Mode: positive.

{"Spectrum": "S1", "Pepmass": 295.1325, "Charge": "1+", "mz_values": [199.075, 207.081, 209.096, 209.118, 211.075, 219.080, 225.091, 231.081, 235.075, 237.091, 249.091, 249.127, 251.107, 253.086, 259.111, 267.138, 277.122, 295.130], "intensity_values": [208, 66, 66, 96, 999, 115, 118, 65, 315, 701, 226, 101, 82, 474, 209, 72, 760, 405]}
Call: Ion formula C19H19O3+; adduct and structure open. Confidence 1.00. Observed at 2.9 min.
Peaks:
m/z 199.075 C13H11O2+ (loss of C6H8O)
m/z 207.081 C15H11O+ (loss of C4H8O2)
m/z 209.096 C15H13O+ (loss of C4H6O2)
m/z 211.075 C14H11O2+ (loss of C5H8O)
m/z 219.080 C16H11O+ (loss of C3H8O2)
m/z 225.091 C15H13O2+ (loss of C4H6O)
m/z 231.081 C17H11O+ (loss of C2H8O2)
m/z 235.075 C16H11O2+ (loss of C3H8O)
m/z 237.091 C16H13O2+ (loss of C3H6O)
m/z 249.091 C17H13O2+ (loss of C2H6O)
m/z 249.127 C18H17O+ (loss of CH2O2)
m/z 251.107 C17H15O2+ (loss of C2H4O)
m/z 253.086 C16H13O3+ (loss of C3H6)
m/z 259.111 C19H15O+ (loss of 2 H2O)
m/z 267.138 C18H19O2+ (loss of CO)
m/z 277.122 C19H17O2+ (loss of H2O)
m/z 295.130 C19H19O3+ (precursor)

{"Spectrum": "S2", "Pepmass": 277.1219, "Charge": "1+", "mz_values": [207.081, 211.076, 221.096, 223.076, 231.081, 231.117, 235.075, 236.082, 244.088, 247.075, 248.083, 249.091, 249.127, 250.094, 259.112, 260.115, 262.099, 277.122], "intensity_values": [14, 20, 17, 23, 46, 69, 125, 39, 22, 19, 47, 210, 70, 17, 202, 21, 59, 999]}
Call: Ion formula C19H17O2+; adduct and structure open. Confidence 1.00. Observed at 2.9 min.
Peaks:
m/z 207.081 C15H11O+ (loss of C4H6O)
m/z 211.076 C14H11O2+ (loss of C5H6)
m/z 221.096 C16H13O+ (loss of C3H4O)
m/z 223.076 C15H11O2+ (loss of C4H6)
m/z 231.081 C17H11O+ (loss of C2H6O)
m/z 231.117 C18H15+ (loss of CH2O2)
m/z 235.075 C16H11O2+ (loss of C3H6)
m/z 236.082 C16H12O2+•
m/z 244.088 C18H12O+•
m/z 247.075 C17H11O2+ (loss of C2H6)
m/z 248.083 C17H12O2+•
m/z 249.091 C17H13O2+ (loss of C2H4)
m/z 249.127 C18H17O+ (loss of CO)
m/z 259.112 C19H15O+ (loss of H2O)
m/z 262.099 C18H14O2+•
m/z 277.122 C19H17O2+ (precursor)

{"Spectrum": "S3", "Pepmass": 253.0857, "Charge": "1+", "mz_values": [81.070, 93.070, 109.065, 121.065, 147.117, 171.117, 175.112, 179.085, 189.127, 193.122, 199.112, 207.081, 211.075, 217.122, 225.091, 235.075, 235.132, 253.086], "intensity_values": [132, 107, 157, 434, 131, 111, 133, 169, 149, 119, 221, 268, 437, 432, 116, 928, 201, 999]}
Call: Ion formula C16H13O3+; adduct and structure open. Confidence 1.00. Co-elutes with S1, which gives this ion as a fragment: possibly formed in the source. Observed at 2.9 min.
Peaks:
m/z 121.065 C8H9O+
m/z 179.085 C14H11+ (loss of C2H2O3)
m/z 207.081 C15H11O+ (loss of CH2O2)
m/z 211.075 C14H11O2+ (loss of C2H2O)
m/z 225.091 C15H13O2+ (loss of CO)
m/z 235.075 C16H11O2+ (loss of H2O)
m/z 253.086 C16H13O3+ (precursor)

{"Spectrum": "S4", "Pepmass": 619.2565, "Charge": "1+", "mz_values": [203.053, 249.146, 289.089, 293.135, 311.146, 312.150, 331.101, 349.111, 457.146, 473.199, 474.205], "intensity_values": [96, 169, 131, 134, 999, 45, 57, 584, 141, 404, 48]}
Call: Likely formula C26H44O15 ([M+Na]+, ion C26H44NaO15+). Confidence 0.96. Observed at 2.9 min.
Peaks:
m/z 203.053 C6H12NaO6+
m/z 249.146 C13H22NaO3+
m/z 289.089 C10H18NaO8+
m/z 293.135 C14H22NaO5+
m/z 311.146 C14H24NaO6+
m/z 349.111 C12H22NaO10+
m/z 473.199 C20H34NaO11+

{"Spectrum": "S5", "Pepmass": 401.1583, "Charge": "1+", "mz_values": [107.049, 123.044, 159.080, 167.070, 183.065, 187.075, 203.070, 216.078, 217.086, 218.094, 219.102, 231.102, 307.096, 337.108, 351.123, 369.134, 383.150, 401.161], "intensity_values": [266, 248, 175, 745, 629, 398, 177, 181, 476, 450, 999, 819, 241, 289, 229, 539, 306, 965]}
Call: Ion formula C22H25O7+; adduct and structure open. Confidence 1.00. Observed at 2.9 min.
Peaks:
m/z 107.049 C7H7O+
m/z 123.044 C7H7O2+
m/z 159.080 C11H11O+
m/z 167.070 C9H11O3+
m/z 183.065 C9H11O4+
m/z 187.075 C12H11O2+
m/z 203.070 C12H11O3+
m/z 216.078 C13H12O3+•
m/z 217.086 C13H13O3+
m/z 218.094 C13H14O3+•
m/z 219.102 C13H15O3+
m/z 231.102 C14H15O3+
m/z 307.096 C19H15O4+ (loss of C3H10O3)
m/z 337.108 C20H17O5+ (loss of C2H8O2)
m/z 351.123 C21H19O5+ (loss of CH6O2)
m/z 369.134 C21H21O6+ (loss of CH4O)
m/z 383.150 C22H23O6+ (loss of H2O)
m/z 401.161 C22H25O7+ (precursor)

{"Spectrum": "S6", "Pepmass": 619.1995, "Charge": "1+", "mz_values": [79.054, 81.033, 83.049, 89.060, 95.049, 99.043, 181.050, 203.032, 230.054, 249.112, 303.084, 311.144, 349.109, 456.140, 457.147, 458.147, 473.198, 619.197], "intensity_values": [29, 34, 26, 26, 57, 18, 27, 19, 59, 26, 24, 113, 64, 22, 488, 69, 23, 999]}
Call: Likely formula C28H36O14 ([M+Na]+, ion C28H36NaO14+). Confidence 0.95. Observed at 3.0 min.
Peaks:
m/z 79.054 C6H7+
m/z 81.033 C5H5O+
m/z 83.049 C5H7O+
m/z 89.060 C4H9O2+
m/z 95.049 C6H7O+
m/z 181.050 C9H9O4+
m/z 230.054 C11H11NaO4+•
m/z 249.112 C14H17O4+
m/z 303.084 C14H16NaO6+
m/z 311.144 C23H19O+
m/z 349.109 C12H22NaO10+
m/z 457.147 C22H26NaO9+
m/z 619.197 C28H36NaO14+ (precursor)
Ranked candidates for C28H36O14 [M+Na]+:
COc1cc(C=CCO)cc(OC)c1OC(CO)C(=O)c1cc(OC)c(OC2OC(CO)C(O)C(O)C2O)c(OC)c1 (in silico): 0.17
COc1cc(C(=O)C2COC(c3cc(OC)c(OC4OC(CO)C(O)C(O)C4O)c(OC)c3)C2CO)cc(OC)c1O: 0.04
COc1cc(C2OCC(C(=O)c3c(OC)cc(OC4OC(CO)C(O)C(O)C4O)cc3OC)C2CO)cc(OC)c1O: 0.03
something else: 0.76

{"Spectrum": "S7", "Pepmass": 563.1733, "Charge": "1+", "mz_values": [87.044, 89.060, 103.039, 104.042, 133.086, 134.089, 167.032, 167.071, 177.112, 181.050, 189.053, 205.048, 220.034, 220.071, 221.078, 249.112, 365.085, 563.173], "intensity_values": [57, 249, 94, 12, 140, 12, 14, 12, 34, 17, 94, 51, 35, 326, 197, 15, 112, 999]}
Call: Likely formula C25H32O13 ([M+Na]+, ion C25H32NaO13+). Confidence 0.98. Observed at 3.0 min.
Peaks:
m/z 87.044 C4H7O2+
m/z 89.060 C4H9O2+
m/z 103.039 C4H7O3+
m/z 133.086 C6H13O3+
m/z 167.032 C6H8NaO4+
m/z 177.112 C8H17O4+
m/z 181.050 C9H9O4+
m/z 189.053 C9H10NaO3+
m/z 205.048 C9H10NaO4+
m/z 220.034 C9H9NaO5+•
m/z 220.071 C10H13NaO4+•
m/z 221.078 C10H14NaO4+
m/z 249.112 C14H17O4+
m/z 365.085 C15H18NaO9+
m/z 563.173 C25H32NaO13+ (precursor)

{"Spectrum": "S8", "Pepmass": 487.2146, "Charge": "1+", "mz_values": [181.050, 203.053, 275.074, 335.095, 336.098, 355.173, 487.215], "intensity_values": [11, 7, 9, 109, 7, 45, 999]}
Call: Likely formula C21H36O11 ([M+Na]+, ion C21H36NaO11+). Confidence 0.99. Observed at 3.0 min.
Peaks:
m/z 181.050 C9H9O4+
m/z 203.053 C6H12NaO6+
m/z 275.074 C9H16NaO8+
m/z 335.095 C11H20NaO10+
m/z 355.173 C16H28NaO7+
m/z 487.215 C21H36NaO11+ (precursor)

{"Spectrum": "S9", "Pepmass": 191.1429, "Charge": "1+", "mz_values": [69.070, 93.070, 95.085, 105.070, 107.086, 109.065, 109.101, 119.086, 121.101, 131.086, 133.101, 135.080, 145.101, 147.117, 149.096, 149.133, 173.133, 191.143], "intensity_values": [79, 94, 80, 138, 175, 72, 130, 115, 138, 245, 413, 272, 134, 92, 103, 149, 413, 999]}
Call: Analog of b-Caryophyllene oxide (C=C1CCC2OC2(C)CCC2C1CC2(C)C); mass difference -30.0470, -C2H6. Ion C13H19O+, neutral C13H18O. The formula is firmer than the structure. Observed at 3.0 min.
Peaks:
m/z 69.070 C5H9+
m/z 93.070 C7H9+ (loss of C6H10O)
m/z 95.085 C7H11+ (loss of C6H8O)
m/z 105.070 C8H9+ (loss of C5H10O)
m/z 107.086 C8H11+ (loss of C5H8O)
m/z 109.065 C7H9O+ (loss of C6H10)
m/z 109.101 C8H13+ (loss of C5H6O)
m/z 119.086 C9H11+ (loss of C4H8O)
m/z 121.101 C9H13+ (loss of C4H6O)
m/z 131.086 C10H11+ (loss of C3H8O)
m/z 133.101 C10H13+ (loss of C3H6O)
m/z 135.080 C9H11O+ (loss of C4H8)
m/z 145.101 C11H13+ (loss of C2H6O)
m/z 147.117 C11H15+ (loss of C2H4O)
m/z 149.096 C10H13O+ (loss of C3H6)
m/z 149.133 C11H17+ (loss of C2H2O)
m/z 173.133 C13H17+ (loss of H2O)
m/z 191.143 C13H19O+ (precursor)

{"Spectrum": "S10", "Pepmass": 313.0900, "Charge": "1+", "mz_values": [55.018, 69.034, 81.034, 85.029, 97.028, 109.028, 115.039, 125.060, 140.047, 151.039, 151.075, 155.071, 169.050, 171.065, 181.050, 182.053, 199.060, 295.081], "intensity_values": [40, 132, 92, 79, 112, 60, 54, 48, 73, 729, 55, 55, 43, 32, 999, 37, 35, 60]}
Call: Ion formula C14H17O8+; adduct and structure open. Confidence 0.98. Observed at 3.0 min.
Peaks:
m/z 69.034 C4H5O+
m/z 81.034 C5H5O+
m/z 85.029 C4H5O2+
m/z 97.028 C5H5O2+
m/z 109.028 C6H5O2+
m/z 115.039 C5H7O3+
m/z 125.060 C7H9O2+
m/z 151.039 C8H7O3+
m/z 151.075 C9H11O2+
m/z 155.071 C8H11O3+
m/z 169.050 C8H9O4+
m/z 181.050 C9H9O4+
m/z 295.081 C14H15O7+ (loss of H2O)

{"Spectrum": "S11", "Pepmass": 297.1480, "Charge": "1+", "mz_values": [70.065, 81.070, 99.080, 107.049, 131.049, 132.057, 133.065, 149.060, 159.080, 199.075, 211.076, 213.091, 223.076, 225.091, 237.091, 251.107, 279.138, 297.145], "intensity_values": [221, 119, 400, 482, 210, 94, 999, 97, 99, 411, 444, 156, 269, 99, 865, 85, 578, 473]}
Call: Precursor ion composition C19H21O3+; no structure assigned. Observed at 3.0 min.
Peaks:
m/z 81.070 C6H9+
m/z 99.080 C6H11O+
m/z 107.049 C7H7O+
m/z 131.049 C9H7O+
m/z 133.065 C9H9O+
m/z 149.060 C9H9O2+
m/z 159.080 C11H11O+
m/z 199.075 C13H11O2+ (loss of C6H10O)
m/z 211.076 C14H11O2+ (loss of C5H10O)
m/z 213.091 C14H13O2+ (loss of C5H8O)
m/z 223.076 C15H11O2+ (loss of C4H10O)
m/z 225.091 C15H13O2+ (loss of C4H8O)
m/z 237.091 C16H13O2+ (loss of C3H8O)
m/z 251.107 C17H15O2+ (loss of C2H6O)
m/z 279.138 C19H19O2+ (loss of H2O)
m/z 297.145 C19H21O3+ (precursor)

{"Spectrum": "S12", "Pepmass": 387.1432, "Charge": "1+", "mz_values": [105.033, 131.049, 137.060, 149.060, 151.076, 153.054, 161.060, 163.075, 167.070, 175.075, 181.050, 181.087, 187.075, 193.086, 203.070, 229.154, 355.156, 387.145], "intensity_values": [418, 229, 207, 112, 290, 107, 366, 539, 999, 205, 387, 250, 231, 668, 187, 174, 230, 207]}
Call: Best ion formula, uncertain: C21H23O7+. Confidence 0.79. Observed at 3.1 min.
Peaks:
m/z 105.033 C7H5O+
m/z 131.049 C9H7O+
m/z 137.060 C8H9O2+
m/z 149.060 C9H9O2+
m/z 151.076 C9H11O2+
m/z 153.054 C8H9O3+
m/z 161.060 C10H9O2+
m/z 163.075 C10H11O2+
m/z 167.070 C9H11O3+
m/z 175.075 C11H11O2+
m/z 181.050 C9H9O4+
m/z 181.087 C10H13O3+
m/z 187.075 C12H11O2+
m/z 193.086 C11H13O3+
m/z 203.070 C12H11O3+
m/z 387.145 C21H23O7+ (precursor)

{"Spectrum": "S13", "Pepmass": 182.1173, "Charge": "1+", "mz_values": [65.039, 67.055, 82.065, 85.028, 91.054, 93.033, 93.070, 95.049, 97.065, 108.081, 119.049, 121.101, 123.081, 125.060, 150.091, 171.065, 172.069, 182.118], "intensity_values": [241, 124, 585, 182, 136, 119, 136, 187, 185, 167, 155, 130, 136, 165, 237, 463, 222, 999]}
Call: Ion formula C10H16NO2+; adduct and structure open. Confidence 0.99. Observed at 3.1 min.
Peaks:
m/z 65.039 C5H5+
m/z 67.055 C5H7+
m/z 82.065 C5H8N+
m/z 85.028 C4H5O2+ (loss of C6H11N)
m/z 91.054 C7H7+ (loss of C3H9NO2)
m/z 93.033 C6H5O+ (loss of C4H11NO)
m/z 93.070 C7H9+ (loss of C3H7NO2)
m/z 95.049 C6H7O+ (loss of C4H9NO)
m/z 97.065 C6H9O+ (loss of C4H7NO)
m/z 108.081 C7H10N+ (loss of C3H6O2)
m/z 119.049 C8H7O+ (loss of C2H9NO)
m/z 121.101 C9H13+ (loss of CH3NO2)
m/z 123.081 C8H11O+ (loss of C2H5NO)
m/z 125.060 C7H9O2+ (loss of C3H7N)
m/z 150.091 C9H12NO+ (loss of CH4O)
m/z 182.118 C10H16NO2+ (precursor)

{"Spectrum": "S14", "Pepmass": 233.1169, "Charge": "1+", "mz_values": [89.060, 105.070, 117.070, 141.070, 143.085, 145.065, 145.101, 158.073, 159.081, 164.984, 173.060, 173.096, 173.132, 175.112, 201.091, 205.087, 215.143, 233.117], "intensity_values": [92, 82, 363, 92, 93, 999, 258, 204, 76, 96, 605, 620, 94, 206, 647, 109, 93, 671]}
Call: Ion formula C14H17O3+; adduct and structure open. Confidence 0.99. Observed at 3.1 min.
Peaks:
m/z 105.070 C8H9+
m/z 117.070 C9H9+
m/z 141.070 C11H9+ (loss of C3H8O3)
m/z 143.085 C11H11+ (loss of C3H6O3)
m/z 145.065 C10H9O+ (loss of C4H8O2)
m/z 145.101 C11H13+ (loss of C3H4O3)
m/z 158.073 C11H10O+•
m/z 159.081 C11H11O+ (loss of C3H6O2)
m/z 173.060 C11H9O2+ (loss of C3H8O)
m/z 173.096 C12H13O+ (loss of C2H4O2)
m/z 175.112 C12H15O+ (loss of C2H2O2)
m/z 201.091 C13H13O2+ (loss of CH4O)
m/z 205.087 C12H13O3+ (loss of C2H4)
m/z 233.117 C14H17O3+ (precursor)

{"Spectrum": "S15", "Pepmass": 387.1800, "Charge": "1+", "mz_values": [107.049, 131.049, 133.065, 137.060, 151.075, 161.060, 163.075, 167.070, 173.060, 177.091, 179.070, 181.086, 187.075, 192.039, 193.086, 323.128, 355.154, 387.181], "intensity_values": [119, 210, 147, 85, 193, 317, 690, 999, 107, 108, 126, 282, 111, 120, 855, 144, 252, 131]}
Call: Ion formula C22H27O6+; adduct and structure open. Confidence 0.95. Observed at 3.1 min.
Peaks:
m/z 107.049 C7H7O+
m/z 131.049 C9H7O+
m/z 133.065 C9H9O+
m/z 137.060 C8H9O2+
m/z 151.075 C9H11O2+
m/z 161.060 C10H9O2+
m/z 163.075 C10H11O2+
m/z 167.070 C9H11O3+
m/z 173.060 C11H9O2+
m/z 177.091 C11H13O2+
m/z 179.070 C10H11O3+
m/z 181.086 C10H13O3+
m/z 187.075 C12H11O2+
m/z 193.086 C11H13O3+
m/z 323.128 C20H19O4+ (loss of C2H8O2)
m/z 355.154 C21H23O5+ (loss of CH4O)
m/z 387.181 C22H27O6+ (precursor)
Ranked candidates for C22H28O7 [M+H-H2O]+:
COCC=Cc1ccc(OC(CO)Cc2cc(OC)c(O)c(OC)c2)c(OC)c1 (in silico): 0.12
COCC=Cc1ccc(OC(COC)C(O)c2ccc(O)c(OC)c2)c(OC)c1: 0.08
something else: 0.80

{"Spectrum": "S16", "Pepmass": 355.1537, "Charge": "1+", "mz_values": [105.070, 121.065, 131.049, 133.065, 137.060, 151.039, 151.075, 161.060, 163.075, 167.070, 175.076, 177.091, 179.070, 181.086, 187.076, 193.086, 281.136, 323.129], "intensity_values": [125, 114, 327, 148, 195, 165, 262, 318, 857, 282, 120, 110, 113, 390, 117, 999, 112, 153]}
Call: Ion formula C21H23O5+; adduct and structure open. Confidence 0.98. Possibly an in-source product of S15. Observed at 3.1 min.
Peaks:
m/z 105.070 C8H9+
m/z 121.065 C8H9O+
m/z 131.049 C9H7O+
m/z 133.065 C9H9O+
m/z 137.060 C8H9O2+
m/z 151.039 C8H7O3+
m/z 151.075 C9H11O2+
m/z 161.060 C10H9O2+
m/z 163.075 C10H11O2+
m/z 167.070 C9H11O3+
m/z 175.076 C11H11O2+
m/z 177.091 C11H13O2+
m/z 179.070 C10H11O3+
m/z 181.086 C10H13O3+
m/z 187.076 C12H11O2+
m/z 193.086 C11H13O3+
m/z 323.129 C20H19O4+ (loss of CH4O)

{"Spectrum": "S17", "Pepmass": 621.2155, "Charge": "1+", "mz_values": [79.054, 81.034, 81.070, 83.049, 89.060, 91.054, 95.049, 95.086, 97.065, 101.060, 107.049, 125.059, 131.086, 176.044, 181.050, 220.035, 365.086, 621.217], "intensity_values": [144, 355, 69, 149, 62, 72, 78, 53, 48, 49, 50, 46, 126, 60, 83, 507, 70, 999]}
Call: Likely formula C28H38O14 ([M+Na]+, ion C28H38NaO14+). Likely class: Tannins. Confidence 0.94. Observed at 3.2 min.
Peaks:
m/z 79.054 C6H7+
m/z 81.034 C5H5O+
m/z 81.070 C6H9+
m/z 83.049 C5H7O+
m/z 89.060 C4H9O2+
m/z 91.054 C7H7+
m/z 95.049 C6H7O+
m/z 95.086 C7H11+
m/z 97.065 C6H9O+
m/z 101.060 C5H9O2+
m/z 107.049 C7H7O+
m/z 125.059 C7H9O2+
m/z 131.086 C10H11+
m/z 176.044 C8H9NaO3+•
m/z 181.050 C9H9O4+
m/z 220.035 C9H9NaO5+•
m/z 621.217 C28H38NaO14+ (precursor)
Ranked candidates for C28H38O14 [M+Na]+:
COc1cc(C(=O)OCC2OC(OC(C=CC3(O)C4(C)COC3(C)CC(=O)C4)CO)C(O)C(O)C2O)cc(OC)c1O (in silico): 0.06
COc1cc(CCCO)ccc1OC(CO)COC1OC(COC(=O)c2cc(OC)c(O)c(OC)c2)C(O)C(O)C1O (in silico): 0.06
something else: 0.88

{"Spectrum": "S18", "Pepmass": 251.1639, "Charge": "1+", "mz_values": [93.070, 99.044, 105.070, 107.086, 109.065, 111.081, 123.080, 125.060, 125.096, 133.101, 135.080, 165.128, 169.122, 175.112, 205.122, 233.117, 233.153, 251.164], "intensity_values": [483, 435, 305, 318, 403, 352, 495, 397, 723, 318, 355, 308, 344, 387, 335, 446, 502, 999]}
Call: Ion formula C15H23O3+; adduct and structure open. Confidence 1.00. Observed at 3.2 min.
Peaks:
m/z 93.070 C7H9+
m/z 99.044 C5H7O2+
m/z 105.070 C8H9+
m/z 107.086 C8H11+
m/z 109.065 C7H9O+
m/z 111.081 C7H11O+
m/z 123.080 C8H11O+
m/z 125.060 C7H9O2+
m/z 125.096 C8H13O+
m/z 133.101 C10H13+
m/z 135.080 C9H11O+
m/z 165.128 C11H17O+ (loss of C4H6O2)
m/z 169.122 C10H17O2+ (loss of C5H6O)
m/z 175.112 C12H15O+ (loss of C3H8O2)
m/z 205.122 C13H17O2+ (loss of C2H6O)
m/z 233.153 C15H21O2+ (loss of H2O)
m/z 251.164 C15H23O3+ (precursor)

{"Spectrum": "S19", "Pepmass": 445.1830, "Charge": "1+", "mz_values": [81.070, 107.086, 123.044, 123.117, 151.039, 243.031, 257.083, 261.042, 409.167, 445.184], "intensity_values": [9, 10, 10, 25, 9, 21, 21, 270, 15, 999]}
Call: Unknown. Observed at 3.2 min.

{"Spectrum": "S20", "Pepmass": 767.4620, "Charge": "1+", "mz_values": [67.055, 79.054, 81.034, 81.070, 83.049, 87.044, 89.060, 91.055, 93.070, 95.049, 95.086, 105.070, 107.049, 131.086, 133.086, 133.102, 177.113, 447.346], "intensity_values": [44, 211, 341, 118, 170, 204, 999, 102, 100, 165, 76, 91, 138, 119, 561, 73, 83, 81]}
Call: Ion formula C34H71O18+; adduct and structure open. Another ion of the same compound would help confirm this. Confidence 0.94. Observed at 3.3 min.
Peaks:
m/z 67.055 C5H7+
m/z 79.054 C6H7+
m/z 81.034 C5H5O+
m/z 81.070 C6H9+
m/z 83.049 C5H7O+
m/z 87.044 C4H7O2+
m/z 89.060 C4H9O2+
m/z 91.055 C7H7+
m/z 93.070 C7H9+
m/z 95.049 C6H7O+
m/z 95.086 C7H11+
m/z 105.070 C8H9+
m/z 107.049 C7H7O+
m/z 131.086 C10H11+
m/z 133.086 C6H13O3+
m/z 133.102 C10H13+
m/z 177.113 C8H17O4+

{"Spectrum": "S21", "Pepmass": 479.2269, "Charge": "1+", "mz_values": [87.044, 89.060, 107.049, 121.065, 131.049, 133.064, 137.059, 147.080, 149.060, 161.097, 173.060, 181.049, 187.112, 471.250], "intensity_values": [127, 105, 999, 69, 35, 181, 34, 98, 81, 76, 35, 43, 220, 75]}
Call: Likely formula C25H34O9 ([M+H]+, ion C25H35O9+). Confidence 0.95. Observed at 3.3 min.
Peaks:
m/z 87.044 C4H7O2+
m/z 89.060 C4H9O2+
m/z 107.049 C7H7O+
m/z 121.065 C8H9O+
m/z 133.064 C9H9O+
m/z 147.080 C10H11O+
m/z 149.060 C9H9O2+
m/z 161.097 C11H13O+
m/z 181.049 C9H9O4+
m/z 187.112 C13H15O+

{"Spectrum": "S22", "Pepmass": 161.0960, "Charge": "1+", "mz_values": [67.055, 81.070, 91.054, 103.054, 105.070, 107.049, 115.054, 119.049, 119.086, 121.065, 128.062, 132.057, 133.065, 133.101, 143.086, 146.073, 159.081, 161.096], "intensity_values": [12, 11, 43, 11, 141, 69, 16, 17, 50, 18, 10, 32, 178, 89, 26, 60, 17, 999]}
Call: Ion formula C11H13O+; adduct and structure open. Confidence 1.00. Observed at 3.3 min.
Peaks:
m/z 67.055 C5H7+ (loss of C6H6O)
m/z 81.070 C6H9+ (loss of C5H4O)
m/z 91.054 C7H7+ (loss of C4H6O)
m/z 103.054 C8H7+ (loss of C3H6O)
m/z 105.070 C8H9+ (loss of C3H4O)
m/z 107.049 C7H7O+ (loss of C4H6)
m/z 115.054 C9H7+ (loss of C2H6O)
m/z 119.049 C8H7O+ (loss of C3H6)
m/z 119.086 C9H11+ (loss of C2H2O)
m/z 121.065 C8H9O+ (loss of C3H4)
m/z 132.057 C9H8O+•
m/z 133.065 C9H9O+ (loss of C2H4)
m/z 133.101 C10H13+ (loss of CO)
m/z 143.086 C11H11+ (loss of H2O)
m/z 146.073 C10H10O+•
m/z 161.096 C11H13O+ (precursor)

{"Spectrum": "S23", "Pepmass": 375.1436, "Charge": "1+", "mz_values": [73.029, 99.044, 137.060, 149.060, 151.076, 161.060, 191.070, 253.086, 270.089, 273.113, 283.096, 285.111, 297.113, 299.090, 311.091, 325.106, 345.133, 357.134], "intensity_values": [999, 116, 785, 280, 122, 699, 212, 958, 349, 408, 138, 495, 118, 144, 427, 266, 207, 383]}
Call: Ion formula C20H23O7+; adduct and structure open. Confidence 0.99. Observed at 3.3 min.
Peaks:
m/z 73.029 C3H5O2+
m/z 99.044 C5H7O2+
m/z 137.060 C8H9O2+
m/z 149.060 C9H9O2+
m/z 151.076 C9H11O2+
m/z 161.060 C10H9O2+
m/z 191.070 C11H11O3+
m/z 253.086 C16H13O3+
m/z 270.089 C16H14O4+•
m/z 273.113 C16H17O4+
m/z 283.096 C17H15O4+ (loss of C3H8O3)
m/z 285.111 C17H17O4+ (loss of C3H6O3)
m/z 297.113 C18H17O4+ (loss of C2H6O3)
m/z 299.090 C17H15O5+ (loss of C3H8O2)
m/z 311.091 C18H15O5+ (loss of C2H8O2)
m/z 325.106 C19H17O5+ (loss of CH6O2)
m/z 345.133 C19H21O6+ (loss of CH2O)
m/z 357.134 C20H21O6+ (loss of H2O)

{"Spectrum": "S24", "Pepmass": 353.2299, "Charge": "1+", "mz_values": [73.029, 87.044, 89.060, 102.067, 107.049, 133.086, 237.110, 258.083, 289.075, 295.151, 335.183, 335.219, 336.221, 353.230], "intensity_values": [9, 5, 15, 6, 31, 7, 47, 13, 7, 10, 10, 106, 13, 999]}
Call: Likely formula C18H34O5 ([M+Na]+, ion C18H34NaO5+). Confidence 0.93. Observed at 3.4 min.
Peaks:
m/z 73.029 C3H5O2+
m/z 87.044 C4H7O2+
m/z 107.049 C7H7O+
m/z 237.110 C11H18NaO4+
m/z 295.151 C14H24NaO5+ (loss of C4H10)
m/z 335.219 C18H32NaO4+ (loss of H2O)
m/z 353.230 C18H34NaO5+ (precursor)

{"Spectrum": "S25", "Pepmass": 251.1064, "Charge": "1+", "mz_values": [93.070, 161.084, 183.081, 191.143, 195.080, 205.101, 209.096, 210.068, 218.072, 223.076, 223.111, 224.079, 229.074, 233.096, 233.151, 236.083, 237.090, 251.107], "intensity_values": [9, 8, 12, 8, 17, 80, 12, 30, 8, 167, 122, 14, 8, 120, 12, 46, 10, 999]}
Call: Ion formula C17H15O2+; adduct and structure open. Confidence 1.00. Observed at 3.5 min.
Peaks:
m/z 93.070 C7H9+
m/z 183.081 C13H11O+ (loss of C4H4O)
m/z 195.080 C14H11O+ (loss of C3H4O)
m/z 205.101 C16H13+ (loss of CH2O2)
m/z 209.096 C15H13O+ (loss of C2H2O)
m/z 210.068 C14H10O2+•
m/z 223.076 C15H11O2+ (loss of C2H4)
m/z 223.111 C16H15O+ (loss of CO)
m/z 233.096 C17H13O+ (loss of H2O)
m/z 236.083 C16H12O2+•
m/z 251.107 C17H15O2+ (precursor)

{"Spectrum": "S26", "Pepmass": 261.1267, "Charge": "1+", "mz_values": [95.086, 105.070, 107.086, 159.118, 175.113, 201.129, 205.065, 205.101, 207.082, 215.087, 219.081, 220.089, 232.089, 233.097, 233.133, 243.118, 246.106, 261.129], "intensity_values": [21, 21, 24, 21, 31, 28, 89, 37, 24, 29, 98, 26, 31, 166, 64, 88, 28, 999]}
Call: Ion formula C19H17O+; adduct and structure open. Confidence 0.96. Observed at 3.5 min.
Peaks:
m/z 95.086 C7H11+
m/z 105.070 C8H9+
m/z 107.086 C8H11+
m/z 205.065 C15H9O+ (loss of C4H8)
m/z 205.101 C16H13+ (loss of C3H4O)
m/z 219.081 C16H11O+ (loss of C3H6)
m/z 220.089 C16H12O+•
m/z 232.089 C17H12O+•
m/z 233.097 C17H13O+ (loss of C2H4)
m/z 233.133 C18H17+ (loss of CO)
m/z 243.118 C19H15+ (loss of H2O)
m/z 261.129 C19H17O+ (precursor)

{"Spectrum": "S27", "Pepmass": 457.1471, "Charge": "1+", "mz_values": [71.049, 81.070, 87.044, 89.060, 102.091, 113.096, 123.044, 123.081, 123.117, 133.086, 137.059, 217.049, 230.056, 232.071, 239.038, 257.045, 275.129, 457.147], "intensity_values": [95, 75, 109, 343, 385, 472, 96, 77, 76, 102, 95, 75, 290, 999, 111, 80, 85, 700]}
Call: Likely formula C22H26O9 ([M+Na]+, ion C22H26NaO9+). Confidence 0.93. Observed at 3.5 min.
Peaks:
m/z 71.049 C4H7O+
m/z 81.070 C6H9+
m/z 87.044 C4H7O2+
m/z 89.060 C4H9O2+
m/z 113.096 C7H13O+
m/z 123.044 C7H7O2+
m/z 123.081 C8H11O+
m/z 123.117 C9H15+
m/z 133.086 C6H13O3+
m/z 137.059 C8H9O2+
m/z 217.049 C12H9O4+
m/z 230.056 C11H11NaO4+•
m/z 232.071 C11H13NaO4+•
m/z 239.038 C5H12NaO9+
m/z 257.045 C14H9O5+
m/z 275.129 C16H19O4+
m/z 457.147 C22H26NaO9+ (precursor)
Ranked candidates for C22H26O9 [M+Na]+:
COc1cc(C(=O)C(CO)Oc2c(OC)cc(C=CCO)cc2OC)cc(OC)c1O (in silico): 0.09
COc1cc(C(O)C(CO)Oc2c(OC)cc(C=CCO)cc2OC)cc2c1OCO2 (in silico): 0.04
something else: 0.87

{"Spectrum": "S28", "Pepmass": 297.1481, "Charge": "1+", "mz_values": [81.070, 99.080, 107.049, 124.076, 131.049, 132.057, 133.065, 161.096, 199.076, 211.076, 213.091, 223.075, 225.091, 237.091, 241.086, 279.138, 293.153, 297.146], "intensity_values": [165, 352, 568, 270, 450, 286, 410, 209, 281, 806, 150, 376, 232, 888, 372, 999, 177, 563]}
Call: No annotation. Observed at 3.6 min.

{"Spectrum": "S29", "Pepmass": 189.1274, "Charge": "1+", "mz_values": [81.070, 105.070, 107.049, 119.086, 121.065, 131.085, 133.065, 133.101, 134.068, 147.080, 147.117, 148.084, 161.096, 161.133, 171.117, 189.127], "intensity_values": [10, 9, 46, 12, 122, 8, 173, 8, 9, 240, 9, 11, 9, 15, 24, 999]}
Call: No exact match. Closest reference: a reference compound, Cc1ccc2c(c1)C1(C(C)C)CCC2(C)OO1 ([M+H-H2O]+ 215.1430), shifted by -26.0157 (-C2H2). That gives C13H17O+. The formula is firmer than the structure. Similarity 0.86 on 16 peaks. Observed at 3.8 min.
Peaks:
m/z 81.070 C6H9+
m/z 105.070 C8H9+ (loss of C5H8O)
m/z 119.086 C9H11+ (loss of C4H6O)
m/z 121.065 C8H9O+ (loss of C5H8)
m/z 131.085 C10H11+ (loss of C3H6O)
m/z 133.065 C9H9O+ (loss of C4H8)
m/z 133.101 C10H13+ (loss of C3H4O)
m/z 147.080 C10H11O+ (loss of C3H6)
m/z 147.117 C11H15+ (loss of C2H2O)
m/z 161.096 C11H13O+ (loss of C2H4)
m/z 161.133 C12H17+ (loss of CO)
m/z 171.117 C13H15+ (loss of H2O)
m/z 189.127 C13H17O+ (precursor)

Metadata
Acquired on: Q Exactive
Study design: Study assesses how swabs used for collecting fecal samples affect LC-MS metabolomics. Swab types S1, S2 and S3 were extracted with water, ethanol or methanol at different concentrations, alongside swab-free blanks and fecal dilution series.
Run type: blank
Method: C18 RP-UHPLC Q Exactive positive
Project: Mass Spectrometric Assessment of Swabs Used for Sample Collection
